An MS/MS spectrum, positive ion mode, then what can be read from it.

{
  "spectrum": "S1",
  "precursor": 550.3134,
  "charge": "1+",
  "peakList": {"109.0642": [6, "C7H9O+"], "121.1024": 5, "130.0593": 5, "145.1060": 4, "147.1176": [6, "C11H15+"], "180.1003": 16, "181.1101": 5, "187.1484": [4, "C14H19+"], "218.0829": 10, "245.1922": 4, "259.1223": 14, "277.2176": [4, "C18H29O2+"], "305.1920": [5, "C22H25O+"], "422.2705": [4, "C27H36NO3+"], "492.3107": 5, "511.0934": 8, "532.3036": [28, "C31H43NNaO5+"], "533.3042": 9, "547.1231": 4, "547.3510": 5, "548.2766": 7, "550.3165": [100, "C31H45NNaO6+ (precursor)"]}
}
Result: C31H45NNaO6+; most likely C31H45NO6 as [M+Na]+. No structure assigned. Class: Steroids and steroid derivatives. This ion alone may not settle the call. Confidence 0.91. Observed at 8.2 min.

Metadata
Species: Homo sapiens
Mass spectrometer: maXis
Study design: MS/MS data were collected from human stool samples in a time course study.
Material: stool
Method: maXis instrument, MS/MS
Project: Human Stool Study from Human Stool
